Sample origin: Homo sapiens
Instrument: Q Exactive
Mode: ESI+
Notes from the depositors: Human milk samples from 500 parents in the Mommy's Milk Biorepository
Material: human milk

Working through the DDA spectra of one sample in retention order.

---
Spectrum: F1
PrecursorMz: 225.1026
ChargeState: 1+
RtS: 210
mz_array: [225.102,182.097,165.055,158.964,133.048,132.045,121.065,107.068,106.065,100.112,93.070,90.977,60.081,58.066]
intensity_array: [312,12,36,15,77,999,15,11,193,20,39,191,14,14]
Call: Tentative composition C14H13N2O+. Estimated probability 0.80.
Fragment ions: 106.065: C7H8N+; 132.045: C8H6NO+ (loss of C6H7N); 225.102: precursor

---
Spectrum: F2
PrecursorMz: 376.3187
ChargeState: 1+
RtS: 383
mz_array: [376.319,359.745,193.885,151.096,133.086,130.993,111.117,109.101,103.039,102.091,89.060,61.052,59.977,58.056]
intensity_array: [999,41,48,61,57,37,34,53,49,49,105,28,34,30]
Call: The ion is C22H43NNaO2+. Another ion of the same compound would help confirm this. Estimated probability 0.98.
Fragment ions: 102.091: C5H12NO+; 109.101: C8H13+; 111.117: C8H15+; 376.319: precursor

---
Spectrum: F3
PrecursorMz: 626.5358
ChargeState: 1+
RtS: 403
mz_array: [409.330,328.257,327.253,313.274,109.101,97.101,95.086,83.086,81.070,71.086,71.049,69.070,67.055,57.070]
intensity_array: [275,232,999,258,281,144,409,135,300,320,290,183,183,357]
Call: Ion C37H72NO6+, likely [M+NH4]+ of C37H68O6; structure open. Estimated probability 0.97.
Fragment ions: 57.070: C4H9+; 67.055: C5H7+; 69.070: C5H9+; 71.049: C4H7O+; 71.086: C5H11+; 81.070: C6H9+; 83.086: C6H11+; 95.086: C7H11+; 97.101: C7H13+; 109.101: C8H13+; 313.274: C19H37O3+; 327.253: C19H35O4+

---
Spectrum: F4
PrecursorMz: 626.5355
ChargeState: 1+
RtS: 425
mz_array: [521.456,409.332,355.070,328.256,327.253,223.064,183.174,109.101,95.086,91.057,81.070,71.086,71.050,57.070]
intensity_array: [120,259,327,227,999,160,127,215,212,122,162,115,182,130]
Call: Ion C37H72NO6+, likely [M+NH4]+ of C37H68O6; structure open. Estimated probability 0.94.
Fragment ions: 57.070: C4H9+; 71.050: C4H7O+; 71.086: C5H11+; 81.070: C6H9+; 95.086: C7H11+; 109.101: C8H13+; 183.174: C12H23O+; 327.253: C19H35O4+; 409.332: C25H45O4+; 521.456: C33H61O4+

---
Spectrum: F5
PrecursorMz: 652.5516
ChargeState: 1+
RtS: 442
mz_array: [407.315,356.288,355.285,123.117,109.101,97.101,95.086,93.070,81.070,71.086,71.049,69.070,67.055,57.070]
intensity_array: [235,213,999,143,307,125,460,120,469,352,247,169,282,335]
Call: Ion C39H74NO6+, likely [M+NH4]+ of C39H70O6; structure open. Estimated probability 0.93.
Fragment ions: 57.070: C4H9+; 67.055: C5H7+; 69.070: C5H9+; 71.049: C4H7O+; 71.086: C5H11+; 81.070: C6H9+; 93.070: C7H9+; 95.086: C7H11+; 97.101: C7H13+; 109.101: C8H13+; 123.117: C9H15+; 355.285: C21H39O4+; 407.315: C25H43O4+

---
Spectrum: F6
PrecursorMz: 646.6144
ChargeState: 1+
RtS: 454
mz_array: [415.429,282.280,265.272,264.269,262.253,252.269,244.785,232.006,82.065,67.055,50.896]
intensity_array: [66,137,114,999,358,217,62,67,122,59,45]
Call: Level 3: Cer 42:3;O2 | C42H79NO3 | [M+H]+. Sum composition; the individual chains are not resolved.
Fragment ions: 67.055: C5H7+; 82.065: C5H8N+; 252.269: C17H34N+; 262.253: C18H32N+; 264.269: C18H34N+; 282.280: C18H36NO+; 415.429: C30H55+

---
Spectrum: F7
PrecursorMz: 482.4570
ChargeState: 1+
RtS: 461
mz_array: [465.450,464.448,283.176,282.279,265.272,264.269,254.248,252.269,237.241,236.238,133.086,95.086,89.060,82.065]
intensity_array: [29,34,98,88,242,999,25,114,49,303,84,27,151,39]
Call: Lipid: Cer 30:1;O2 (C30H59NO3, [M+H]+). Only the total of carbons and double bonds is known.
Fragment ions: 236.238: C16H30N+; 252.269: C17H34N+; 264.269: C18H34N+; 282.279: C18H36NO+

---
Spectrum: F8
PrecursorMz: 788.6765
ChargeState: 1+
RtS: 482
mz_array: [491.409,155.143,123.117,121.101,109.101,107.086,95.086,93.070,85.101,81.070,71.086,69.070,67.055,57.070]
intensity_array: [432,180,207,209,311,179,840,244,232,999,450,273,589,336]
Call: The ion is C47H91NNaO6+. Another ion of the same compound would help confirm this. Estimated probability 0.92.
Fragment ions: 57.070: C4H9+; 67.055: C5H7+; 69.070: C5H9+; 71.086: C5H11+; 81.070: C6H9+; 85.101: C6H13+; 93.070: C7H9+; 95.086: C7H11+; 107.086: C8H11+; 109.101: C8H13+; 121.101: C9H13+; 123.117: C9H15+; 155.143: C10H19O+; 491.409: C31H55O4+

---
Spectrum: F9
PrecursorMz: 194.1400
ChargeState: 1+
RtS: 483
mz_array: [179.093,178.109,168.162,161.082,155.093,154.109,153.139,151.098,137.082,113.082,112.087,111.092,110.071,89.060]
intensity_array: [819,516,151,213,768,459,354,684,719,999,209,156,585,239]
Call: The ion is C9H16N5+. Another ion of the same compound would help confirm this. Estimated probability 0.94.
Fragment ions: 110.071: C5H8N3+ (loss of C4H8N2); 111.092: C6H11N2+ (loss of C3H5N3); 112.087: C5H10N3+ (loss of C4H6N2); 113.082: C4H9N4+ (loss of C5H7N); 137.082: C6H9N4+ (loss of C3H7N); 151.098: C7H11N4+ (loss of C2H5N); 154.109: C6H12N5+ (loss of C3H4); 178.109: C8H12N5+ (loss of CH4)

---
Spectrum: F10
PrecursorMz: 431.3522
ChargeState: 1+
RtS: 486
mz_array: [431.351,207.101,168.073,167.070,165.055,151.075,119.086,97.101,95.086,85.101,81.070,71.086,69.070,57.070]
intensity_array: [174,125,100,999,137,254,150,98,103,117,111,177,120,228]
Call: The ion is C28H47O3+. Estimated probability 0.99.
Fragment ions: 57.070: C4H9+; 69.070: C5H9+; 71.086: C5H11+; 81.070: C6H9+; 85.101: C6H13+; 95.086: C7H11+; 97.101: C7H13+; 119.086: C9H11+; 151.075: C9H11O2+; 165.055: C9H9O3+; 167.070: C9H11O3+; 207.101: C12H15O3+; 431.351: precursor
